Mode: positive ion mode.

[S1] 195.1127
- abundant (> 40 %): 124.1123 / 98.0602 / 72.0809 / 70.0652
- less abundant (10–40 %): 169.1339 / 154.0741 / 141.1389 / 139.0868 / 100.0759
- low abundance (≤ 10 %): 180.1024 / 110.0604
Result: The ion is C10H15N2O2+. Confidence 0.97. Elutes at 6.7 min.
Annotated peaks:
- 154.0741 C7H10N2O2+•
- 139.0868 C7H11N2O+
- 124.1123 C8H14N+
- 110.0604 C6H8NO+
- 100.0759 C5H10NO+
- 98.0602 C5H8NO+
- 72.0809 C4H10N+
- 70.0652 C4H8N+
Possible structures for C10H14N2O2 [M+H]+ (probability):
- O=C1C2CCCN2C(=O)C2CCCN12 (0.33)
- C=CCC1NC(=O)C2CCCN2C1=O (0.21)
- C=CCN1CC(=O)N2CCCC2C1=O (0.05)
- 3,6-bis(prop-2-enyl)piperazine-2,5-dione, C=CCC1NC(=O)C(CC=C)NC1=O (0.04)
- other (0.37)

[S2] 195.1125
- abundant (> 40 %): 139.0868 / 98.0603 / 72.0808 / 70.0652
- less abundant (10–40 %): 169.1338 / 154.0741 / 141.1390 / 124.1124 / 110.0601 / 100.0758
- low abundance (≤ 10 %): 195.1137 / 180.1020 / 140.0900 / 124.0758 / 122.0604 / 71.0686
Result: The ion is C10H15N2O2+. Confidence 0.99. Elutes at 6.7 min.
Annotated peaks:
- 195.1137 C10H15N2O2+ (precursor)
- 154.0741 C7H10N2O2+•
- 139.0868 C7H11N2O+
- 124.1124 C8H14N+
- 124.0758 C7H10NO+
- 110.0601 C6H8NO+
- 100.0758 C5H10NO+
- 98.0603 C5H8NO+
- 72.0808 C4H10N+
- 70.0652 C4H8N+

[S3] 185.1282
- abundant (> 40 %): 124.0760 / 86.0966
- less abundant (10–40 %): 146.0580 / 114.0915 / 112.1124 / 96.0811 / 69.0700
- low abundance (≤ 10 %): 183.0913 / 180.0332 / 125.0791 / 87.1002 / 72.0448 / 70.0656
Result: C9H17N2O2+; most likely C9H16N2O2 as [M+H]+. No structure assigned. Confidence 0.92. Elutes at 6.7 min.
Annotated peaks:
- 124.0760 C7H10NO+
- 114.0915 C6H12NO+
- 112.1124 C7H14N+
- 96.0811 C6H10N+
- 86.0966 C5H12N+
- 72.0448 C3H6NO+
- 70.0656 C4H8N+
- 69.0700 C5H9+
Possible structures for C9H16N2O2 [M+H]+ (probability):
- 3-[(2S)-Butan-2-yl]-6-methylpiperazine-2,5-dione, CCC(C)C1NC(=O)C(C)NC1=O (0.31)
- 3-methyl-6-(2-methylpropyl)piperazine-2,5-dione, CC(C)CC1NC(=O)C(C)NC1=O (0.07)
- other (0.62)

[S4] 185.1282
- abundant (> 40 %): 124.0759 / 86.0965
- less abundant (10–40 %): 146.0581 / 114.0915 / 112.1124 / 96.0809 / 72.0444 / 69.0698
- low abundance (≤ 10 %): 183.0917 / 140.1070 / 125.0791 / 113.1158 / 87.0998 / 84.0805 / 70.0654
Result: C9H17N2O2+; most likely C9H16N2O2 as [M+H]+. No structure assigned. Confidence 0.95. Elutes at 6.8 min.
Annotated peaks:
- 140.1070 C8H14NO+
- 124.0759 C7H10NO+
- 114.0915 C6H12NO+
- 112.1124 C7H14N+
- 96.0809 C6H10N+
- 86.0965 C5H12N+
- 72.0444 C3H6NO+
- 69.0698 C5H9+
Possible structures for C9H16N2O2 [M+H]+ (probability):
- 3-[(2S)-Butan-2-yl]-6-methylpiperazine-2,5-dione, CCC(C)C1NC(=O)C(C)NC1=O (0.32)
- 3-methyl-6-(2-methylpropyl)piperazine-2,5-dione, CC(C)CC1NC(=O)C(C)NC1=O (0.07)
- other (0.61)

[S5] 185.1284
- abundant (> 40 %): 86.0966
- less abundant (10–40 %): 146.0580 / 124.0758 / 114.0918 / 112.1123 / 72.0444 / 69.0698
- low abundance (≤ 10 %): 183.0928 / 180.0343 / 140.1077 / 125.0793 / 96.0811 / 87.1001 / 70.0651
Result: C9H17N2O2+; most likely C9H16N2O2 as [M+H]+. No structure assigned. Confidence 0.96. Elutes at 6.8 min.
Annotated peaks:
- 140.1077 C8H14NO+
- 124.0758 C7H10NO+
- 114.0918 C6H12NO+
- 112.1123 C7H14N+
- 96.0811 C6H10N+
- 86.0966 C5H12N+
- 72.0444 C3H6NO+
- 69.0698 C5H9+
Possible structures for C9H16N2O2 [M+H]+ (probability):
- 3-[(2S)-Butan-2-yl]-6-methylpiperazine-2,5-dione, CCC(C)C1NC(=O)C(C)NC1=O (0.32)
- 3-methyl-6-(2-methylpropyl)piperazine-2,5-dione, CC(C)CC1NC(=O)C(C)NC1=O (0.07)
- other (0.61)

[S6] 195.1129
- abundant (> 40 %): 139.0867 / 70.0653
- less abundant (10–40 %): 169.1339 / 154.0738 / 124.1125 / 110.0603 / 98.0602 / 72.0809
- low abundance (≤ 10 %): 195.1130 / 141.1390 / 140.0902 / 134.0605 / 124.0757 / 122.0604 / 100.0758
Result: The ion is C10H15N2O2+. Confidence 0.99. Elutes at 6.8 min.
Annotated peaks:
- 195.1130 C10H15N2O2+ (precursor)
- 154.0738 C7H10N2O2+•
- 139.0867 C7H11N2O+
- 124.1125 C8H14N+
- 124.0757 C7H10NO+
- 122.0604 C7H8NO+
- 110.0603 C6H8NO+
- 100.0758 C5H10NO+
- 98.0602 C5H8NO+
- 72.0809 C4H10N+
- 70.0653 C4H8N+

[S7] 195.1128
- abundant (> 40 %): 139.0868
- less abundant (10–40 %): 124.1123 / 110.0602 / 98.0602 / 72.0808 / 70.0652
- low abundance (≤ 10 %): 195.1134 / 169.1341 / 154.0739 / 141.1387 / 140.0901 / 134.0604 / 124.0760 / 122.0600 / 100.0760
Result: The ion is C10H15N2O2+. Confidence 0.99. Elutes at 6.8 min.
Annotated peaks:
- 195.1134 C10H15N2O2+ (precursor)
- 139.0868 C7H11N2O+
- 124.1123 C8H14N+
- 124.0760 C7H10NO+
- 122.0600 C7H8NO+
- 110.0602 C6H8NO+
- 100.0760 C5H10NO+
- 98.0602 C5H8NO+
- 72.0808 C4H10N+
- 70.0652 C4H8N+

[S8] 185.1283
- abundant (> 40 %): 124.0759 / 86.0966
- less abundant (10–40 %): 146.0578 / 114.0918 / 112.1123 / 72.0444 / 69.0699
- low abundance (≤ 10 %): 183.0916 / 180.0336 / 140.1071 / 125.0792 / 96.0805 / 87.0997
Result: C9H17N2O2+; most likely C9H16N2O2 as [M+H]+. No structure assigned. Confidence 0.95. Elutes at 6.8 min.
Annotated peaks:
- 140.1071 C8H14NO+
- 124.0759 C7H10NO+
- 114.0918 C6H12NO+
- 112.1123 C7H14N+
- 96.0805 C6H10N+
- 86.0966 C5H12N+
- 72.0444 C3H6NO+
- 69.0699 C5H9+
Possible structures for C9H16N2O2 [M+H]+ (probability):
- 3-[(2S)-Butan-2-yl]-6-methylpiperazine-2,5-dione, CCC(C)C1NC(=O)C(C)NC1=O (0.32)
- 3-methyl-6-(2-methylpropyl)piperazine-2,5-dione, CC(C)CC1NC(=O)C(C)NC1=O (0.07)
- other (0.61)

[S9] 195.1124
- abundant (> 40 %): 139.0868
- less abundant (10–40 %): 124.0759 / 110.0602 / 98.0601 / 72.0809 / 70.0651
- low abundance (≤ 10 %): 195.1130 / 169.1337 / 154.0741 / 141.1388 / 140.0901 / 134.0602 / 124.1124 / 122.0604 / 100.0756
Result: The ion is C10H15N2O2+. Confidence 0.99. Elutes at 6.8 min.
Annotated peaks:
- 195.1130 C10H15N2O2+ (precursor)
- 139.0868 C7H11N2O+
- 124.1124 C8H14N+
- 124.0759 C7H10NO+
- 122.0604 C7H8NO+
- 110.0602 C6H8NO+
- 98.0601 C5H8NO+
- 72.0809 C4H10N+
- 70.0651 C4H8N+

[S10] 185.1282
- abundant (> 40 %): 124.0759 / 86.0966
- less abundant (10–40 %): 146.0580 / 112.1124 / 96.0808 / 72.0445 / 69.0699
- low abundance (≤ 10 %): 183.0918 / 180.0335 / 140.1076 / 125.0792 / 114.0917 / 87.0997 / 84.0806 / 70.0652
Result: C9H17N2O2+; most likely C9H16N2O2 as [M+H]+. No structure assigned. Confidence 0.94. Elutes at 6.8 min.
Annotated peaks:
- 140.1076 C8H14NO+
- 124.0759 C7H10NO+
- 114.0917 C6H12NO+
- 112.1124 C7H14N+
- 96.0808 C6H10N+
- 86.0966 C5H12N+
- 72.0445 C3H6NO+
- 69.0699 C5H9+
Possible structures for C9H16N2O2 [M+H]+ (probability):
- 3-[(2S)-Butan-2-yl]-6-methylpiperazine-2,5-dione, CCC(C)C1NC(=O)C(C)NC1=O (0.32)
- 3-methyl-6-(2-methylpropyl)piperazine-2,5-dione, CC(C)CC1NC(=O)C(C)NC1=O (0.07)
- other (0.61)

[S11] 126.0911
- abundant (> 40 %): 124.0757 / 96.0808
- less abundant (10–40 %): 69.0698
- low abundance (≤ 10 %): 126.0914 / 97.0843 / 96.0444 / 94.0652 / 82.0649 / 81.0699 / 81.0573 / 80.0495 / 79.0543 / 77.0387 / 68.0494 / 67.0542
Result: C7H12NO+; most likely C7H11NO as [M+H]+. No structure assigned. Confidence 0.90. Elutes at 6.9 min.
Annotated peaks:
- 126.0914 C7H12NO+ (precursor)
- 96.0808 C6H10N+
- 96.0444 C5H6NO+
- 94.0652 C6H8N+
- 81.0699 C6H9+
- 80.0495 C5H6N+
- 79.0543 C6H7+
- 69.0698 C5H9+
- 68.0494 C4H6N+

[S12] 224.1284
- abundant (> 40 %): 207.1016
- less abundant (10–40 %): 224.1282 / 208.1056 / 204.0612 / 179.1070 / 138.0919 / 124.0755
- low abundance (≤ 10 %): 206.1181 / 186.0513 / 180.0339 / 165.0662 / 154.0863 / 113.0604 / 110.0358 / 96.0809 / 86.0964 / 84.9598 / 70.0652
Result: The ion is C12H18NO3+. Confidence 0.99. Elutes at 6.9 min.
Annotated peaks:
- 224.1282 C12H18NO3+ (precursor)
- 207.1016 C12H15O3+
- 206.1181 C12H16NO2+
- 179.1070 C11H15O2+
- 154.0863 C8H12NO2+
- 138.0919 C8H12NO+
- 124.0755 C7H10NO+
- 113.0604 C6H9O2+
- 96.0809 C6H10N+
- 86.0964 C5H12N+
- 70.0652 C4H8N+

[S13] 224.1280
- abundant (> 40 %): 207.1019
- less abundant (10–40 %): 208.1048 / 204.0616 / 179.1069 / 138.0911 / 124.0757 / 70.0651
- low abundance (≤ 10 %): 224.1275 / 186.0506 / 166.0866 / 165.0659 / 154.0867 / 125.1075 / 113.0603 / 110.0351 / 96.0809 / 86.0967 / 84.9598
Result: The ion is C12H18NO3+. Confidence 0.99. Elutes at 7.0 min.
Annotated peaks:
- 224.1275 C12H18NO3+ (precursor)
- 207.1019 C12H15O3+
- 179.1069 C11H15O2+
- 166.0866 C9H12NO2+
- 154.0867 C8H12NO2+
- 138.0911 C8H12NO+
- 124.0757 C7H10NO+
- 113.0603 C6H9O2+
- 96.0809 C6H10N+
- 86.0967 C5H12N+
- 70.0651 C4H8N+

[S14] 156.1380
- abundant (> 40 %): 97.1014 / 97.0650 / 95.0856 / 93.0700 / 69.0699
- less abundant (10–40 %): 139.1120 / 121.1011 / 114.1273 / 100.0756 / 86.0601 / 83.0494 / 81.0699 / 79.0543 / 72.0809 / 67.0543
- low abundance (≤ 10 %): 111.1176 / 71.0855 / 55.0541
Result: The ion is C9H18NO+. Confidence 0.99. Elutes at 7.4 min.
Annotated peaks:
- 139.1120 C9H15O+
- 121.1011 C9H13+
- 114.1273 C7H16N+
- 111.1176 C8H15+
- 100.0756 C5H10NO+
- 97.1014 C7H13+
- 97.0650 C6H9O+
- 95.0856 C7H11+
- 93.0700 C7H9+
- 86.0601 C4H8NO+
- 83.0494 C5H7O+
- 81.0699 C6H9+
- 79.0543 C6H7+
- 72.0809 C4H10N+
- 71.0855 C5H11+
- 69.0699 C5H9+
- 67.0543 C5H7+
- 55.0541 C4H7+

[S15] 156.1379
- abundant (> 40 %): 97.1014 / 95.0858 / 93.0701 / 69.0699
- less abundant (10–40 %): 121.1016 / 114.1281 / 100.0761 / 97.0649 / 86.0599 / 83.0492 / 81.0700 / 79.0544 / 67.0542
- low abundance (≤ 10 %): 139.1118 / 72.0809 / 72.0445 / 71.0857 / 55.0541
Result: The ion is C9H18NO+. Confidence 0.99. Elutes at 7.4 min.
Annotated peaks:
- 139.1118 C9H15O+
- 121.1016 C9H13+
- 114.1281 C7H16N+
- 100.0761 C5H10NO+
- 97.1014 C7H13+
- 97.0649 C6H9O+
- 95.0858 C7H11+
- 93.0701 C7H9+
- 86.0599 C4H8NO+
- 83.0492 C5H7O+
- 81.0700 C6H9+
- 79.0544 C6H7+
- 72.0809 C4H10N+
- 72.0445 C3H6NO+
- 71.0857 C5H11+
- 69.0699 C5H9+
- 67.0542 C5H7+
- 55.0541 C4H7+

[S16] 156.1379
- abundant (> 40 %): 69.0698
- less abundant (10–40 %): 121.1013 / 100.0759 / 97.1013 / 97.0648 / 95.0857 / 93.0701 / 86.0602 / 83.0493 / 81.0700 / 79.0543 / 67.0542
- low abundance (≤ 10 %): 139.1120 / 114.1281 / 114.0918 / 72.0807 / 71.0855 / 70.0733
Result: The ion is C9H18NO+. Confidence 0.99. Elutes at 7.4 min.
Annotated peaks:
- 139.1120 C9H15O+
- 121.1013 C9H13+
- 114.1281 C7H16N+
- 114.0918 C6H12NO+
- 100.0759 C5H10NO+
- 97.1013 C7H13+
- 97.0648 C6H9O+
- 95.0857 C7H11+
- 93.0701 C7H9+
- 86.0602 C4H8NO+
- 83.0493 C5H7O+
- 81.0700 C6H9+
- 79.0543 C6H7+
- 72.0807 C4H10N+
- 71.0855 C5H11+
- 69.0698 C5H9+
- 67.0542 C5H7+

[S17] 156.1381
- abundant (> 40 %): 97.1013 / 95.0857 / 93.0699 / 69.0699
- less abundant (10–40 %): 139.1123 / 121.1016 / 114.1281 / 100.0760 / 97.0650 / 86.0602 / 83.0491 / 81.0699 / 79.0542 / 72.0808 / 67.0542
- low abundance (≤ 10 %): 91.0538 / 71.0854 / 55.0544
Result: The ion is C9H18NO+. Confidence 0.99. Elutes at 7.5 min.
Annotated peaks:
- 139.1123 C9H15O+
- 121.1016 C9H13+
- 114.1281 C7H16N+
- 100.0760 C5H10NO+
- 97.1013 C7H13+
- 97.0650 C6H9O+
- 95.0857 C7H11+
- 93.0699 C7H9+
- 86.0602 C4H8NO+
- 83.0491 C5H7O+
- 81.0699 C6H9+
- 79.0542 C6H7+
- 72.0808 C4H10N+
- 71.0854 C5H11+
- 69.0699 C5H9+
- 67.0542 C5H7+
- 55.0544 C4H7+

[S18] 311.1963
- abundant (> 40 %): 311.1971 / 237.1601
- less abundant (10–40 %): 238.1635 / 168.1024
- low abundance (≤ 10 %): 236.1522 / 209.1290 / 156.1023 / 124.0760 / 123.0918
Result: C16H27N2O4+; most likely C16H26N2O4 as [M+H]+. No structure assigned. Confidence 0.86. Elutes at 7.5 min.
Annotated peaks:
- 311.1971 C16H27N2O4+ (precursor)
- 237.1601 C13H21N2O2+
- 209.1290 C11H17N2O2+
- 168.1024 C9H14NO2+
- 156.1023 C8H14NO2+
- 124.0760 C7H10NO+

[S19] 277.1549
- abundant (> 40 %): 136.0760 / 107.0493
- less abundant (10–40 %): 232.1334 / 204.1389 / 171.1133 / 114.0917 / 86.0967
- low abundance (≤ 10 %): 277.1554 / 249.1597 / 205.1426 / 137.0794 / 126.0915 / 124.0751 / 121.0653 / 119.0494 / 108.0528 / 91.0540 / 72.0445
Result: Putatively Cyclo(Tyr-Leu) (C15H20N2O3, [M+H]+): CC(C)CC1NC(=O)C(Cc2ccc(O)cc2)NC1=O Stereochemistry is not determined. Elutes at 7.6 min.
Annotated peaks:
- 277.1554 C15H21N2O3+ (precursor)
- 249.1597 C14H21N2O2+
- 232.1334 C14H18NO2+
- 204.1389 C13H18NO+
- 171.1133 C8H15N2O2+
- 136.0760 C8H10NO+
- 126.0915 C7H12NO+
- 121.0653 C8H9O+
- 119.0494 C8H7O+
- 114.0917 C6H12NO+
- 107.0493 C7H7O+
- 91.0540 C7H7+
- 86.0967 C5H12N+
- 72.0445 C3H6NO+

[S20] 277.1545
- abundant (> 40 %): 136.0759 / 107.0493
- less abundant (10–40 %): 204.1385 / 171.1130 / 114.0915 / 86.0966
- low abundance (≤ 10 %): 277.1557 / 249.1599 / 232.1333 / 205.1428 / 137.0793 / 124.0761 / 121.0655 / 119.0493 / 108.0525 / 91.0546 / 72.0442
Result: Level 2: Cyclo(Tyr-Leu) | C15H20N2O3 | [M+H]+ | CC(C)CC1NC(=O)C(Cc2ccc(O)cc2)NC1=O No standard was run, so an isomer is possible. Elutes at 7.6 min.
Annotated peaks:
- 277.1557 C15H21N2O3+ (precursor)
- 249.1599 C14H21N2O2+
- 232.1333 C14H18NO2+
- 204.1385 C13H18NO+
- 171.1130 C8H15N2O2+
- 136.0759 C8H10NO+
- 121.0655 C8H9O+
- 119.0493 C8H7O+
- 114.0915 C6H12NO+
- 107.0493 C7H7O+
- 91.0546 C7H7+
- 86.0966 C5H12N+
- 72.0442 C3H6NO+

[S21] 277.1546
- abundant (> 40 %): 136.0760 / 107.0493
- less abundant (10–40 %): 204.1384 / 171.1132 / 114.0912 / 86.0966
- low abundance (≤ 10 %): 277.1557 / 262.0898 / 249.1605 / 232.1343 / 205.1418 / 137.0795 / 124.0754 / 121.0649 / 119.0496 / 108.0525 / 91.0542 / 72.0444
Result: Neutral formula C15H20N2O3 ([M+H]+); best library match Cyclo(Tyr-Leu), SMILES CC(C)CC1NC(=O)C(Cc2ccc(O)cc2)NC1=O. A positional isomer or stereoisomer could give the same spectrum. Elutes at 7.6 min.
Annotated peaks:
- 277.1557 C15H21N2O3+ (precursor)
- 249.1605 C14H21N2O2+
- 232.1343 C14H18NO2+
- 204.1384 C13H18NO+
- 171.1132 C8H15N2O2+
- 136.0760 C8H10NO+
- 121.0649 C8H9O+
- 119.0496 C8H7O+
- 114.0912 C6H12NO+
- 107.0493 C7H7O+
- 91.0542 C7H7+
- 86.0966 C5H12N+
- 72.0444 C3H6NO+

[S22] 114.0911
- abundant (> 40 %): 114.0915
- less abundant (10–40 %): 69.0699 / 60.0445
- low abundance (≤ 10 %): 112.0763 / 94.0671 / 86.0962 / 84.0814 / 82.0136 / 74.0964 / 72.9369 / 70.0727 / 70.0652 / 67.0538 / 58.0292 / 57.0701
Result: The ion is C6H12NO+. May be an in-source fragment. Confidence 1.00. Elutes at 7.6 min.
Annotated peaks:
- 114.0915 C6H12NO+ (precursor)
- 86.0962 C5H12N+
- 84.0814 C5H10N+
- 70.0652 C4H8N+
- 69.0699 C5H9+
- 67.0538 C5H7+
- 60.0445 C2H6NO+
- 58.0292 C2H4NO+
- 57.0701 C4H9+

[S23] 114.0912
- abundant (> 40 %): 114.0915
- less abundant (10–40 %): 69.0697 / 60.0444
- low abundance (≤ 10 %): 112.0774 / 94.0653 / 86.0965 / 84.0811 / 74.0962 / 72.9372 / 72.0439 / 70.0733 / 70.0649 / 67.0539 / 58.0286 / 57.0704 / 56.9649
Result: The ion is C6H12NO+. May be an in-source fragment. Confidence 1.00. Elutes at 7.6 min.
Annotated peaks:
- 114.0915 C6H12NO+ (precursor)
- 86.0965 C5H12N+
- 84.0811 C5H10N+
- 70.0649 C4H8N+
- 69.0697 C5H9+
- 67.0539 C5H7+
- 60.0444 C2H6NO+
- 58.0286 C2H4NO+
- 57.0704 C4H9+

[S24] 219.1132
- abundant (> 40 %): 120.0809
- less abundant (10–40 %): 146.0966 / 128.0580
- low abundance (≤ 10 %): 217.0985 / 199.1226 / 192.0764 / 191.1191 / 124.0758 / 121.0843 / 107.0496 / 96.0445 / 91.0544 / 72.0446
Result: C12H15N2O2+; most likely C12H14N2O2 as [M+H]+. No structure assigned. Confidence 0.97. Elutes at 7.7 min.
Annotated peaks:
- 146.0966 C10H12N+
- 120.0809 C8H10N+
- 96.0445 C5H6NO+
- 91.0544 C7H7+
- 72.0446 C3H6NO+
Possible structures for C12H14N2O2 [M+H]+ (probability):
- Cyclo(L-Phe-Ala), CC1NC(=O)C(Cc2ccccc2)NC1=O (0.45)
- other (0.55)

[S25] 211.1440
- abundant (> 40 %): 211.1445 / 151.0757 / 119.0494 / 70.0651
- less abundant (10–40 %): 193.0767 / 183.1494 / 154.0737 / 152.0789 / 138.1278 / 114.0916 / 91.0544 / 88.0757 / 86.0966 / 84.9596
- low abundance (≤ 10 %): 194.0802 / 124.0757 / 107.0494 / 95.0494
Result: The ion is C11H19N2O2+. Class: Carboxylic acids and derivatives. Confidence 1.00. Elutes at 7.7 min.
Annotated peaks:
- 211.1445 C11H19N2O2+ (precursor)
- 183.1494 C10H19N2O+
- 154.0737 C7H10N2O2+•
- 151.0757 C9H11O2+
- 138.1278 C9H16N+
- 124.0757 C7H10NO+
- 119.0494 C8H7O+
- 114.0916 C6H12NO+
- 107.0494 C7H7O+
- 95.0494 C6H7O+
- 91.0544 C7H7+
- 88.0757 C4H10NO+
- 86.0966 C5H12N+
- 70.0651 C4H8N+

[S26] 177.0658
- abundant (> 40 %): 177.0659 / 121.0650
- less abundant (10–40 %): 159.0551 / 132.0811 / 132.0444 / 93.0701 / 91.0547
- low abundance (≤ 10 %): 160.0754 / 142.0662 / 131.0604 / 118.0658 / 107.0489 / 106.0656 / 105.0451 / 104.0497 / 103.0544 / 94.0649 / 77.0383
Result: C9H9N2O2+; most likely C9H8N2O2 as [M+H]+. No structure assigned. Confidence 0.82. Elutes at 7.7 min.
Annotated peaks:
- 177.0659 C9H9N2O2+ (precursor)
- 159.0551 C9H7N2O+
- 132.0444 C8H6NO+
- 131.0604 C8H7N2+
- 121.0650 C8H9O+
- 118.0658 C8H8N+
- 107.0489 C7H7O+
- 106.0656 C7H8N+
- 105.0451 C6H5N2+
- 104.0497 C7H6N+
- 103.0544 C8H7+
- 94.0649 C6H8N+
- 93.0701 C7H9+
- 91.0547 C7H7+
- 77.0383 C6H5+

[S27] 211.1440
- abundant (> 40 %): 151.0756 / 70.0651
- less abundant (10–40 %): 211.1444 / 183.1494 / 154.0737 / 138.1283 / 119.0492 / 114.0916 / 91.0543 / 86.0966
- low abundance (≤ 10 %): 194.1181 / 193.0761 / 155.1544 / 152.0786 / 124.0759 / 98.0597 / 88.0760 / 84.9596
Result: The ion is C11H19N2O2+. Confidence 1.00. Elutes at 7.8 min.
Annotated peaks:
- 211.1444 C11H19N2O2+ (precursor)
- 194.1181 C11H16NO2+
- 183.1494 C10H19N2O+
- 155.1544 C9H19N2+
- 154.0737 C7H10N2O2+•
- 151.0756 C9H11O2+
- 138.1283 C9H16N+
- 124.0759 C7H10NO+
- 119.0492 C8H7O+
- 114.0916 C6H12NO+
- 98.0597 C5H8NO+
- 91.0543 C7H7+
- 88.0760 C4H10NO+
- 86.0966 C5H12N+
- 70.0651 C4H8N+

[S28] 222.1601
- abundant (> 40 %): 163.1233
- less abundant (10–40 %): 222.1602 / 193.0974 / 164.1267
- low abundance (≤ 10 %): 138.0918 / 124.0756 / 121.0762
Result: C12H20N3O+; most likely C12H19N3O as [M+H]+. No structure assigned. Confidence 0.90. Elutes at 7.8 min.
Annotated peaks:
- 222.1602 C12H20N3O+ (precursor)
- 163.1233 C10H15N2+
- 138.0918 C8H12NO+
- 124.0756 C7H10NO+
- 121.0762 C7H9N2+

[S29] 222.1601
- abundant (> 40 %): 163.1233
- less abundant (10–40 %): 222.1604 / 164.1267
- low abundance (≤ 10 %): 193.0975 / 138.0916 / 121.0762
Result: C12H20N3O+; most likely C12H19N3O as [M+H]+. No structure assigned. Confidence 0.94. Elutes at 7.8 min.
Annotated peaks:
- 222.1604 C12H20N3O+ (precursor)
- 163.1233 C10H15N2+
- 138.0916 C8H12NO+
- 121.0762 C7H9N2+

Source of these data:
Source: Streptomyces
MS platform: maXis
Preparation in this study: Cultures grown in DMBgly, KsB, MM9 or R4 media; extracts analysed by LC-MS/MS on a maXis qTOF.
Sample: medium: R4; strain: SW4
Project: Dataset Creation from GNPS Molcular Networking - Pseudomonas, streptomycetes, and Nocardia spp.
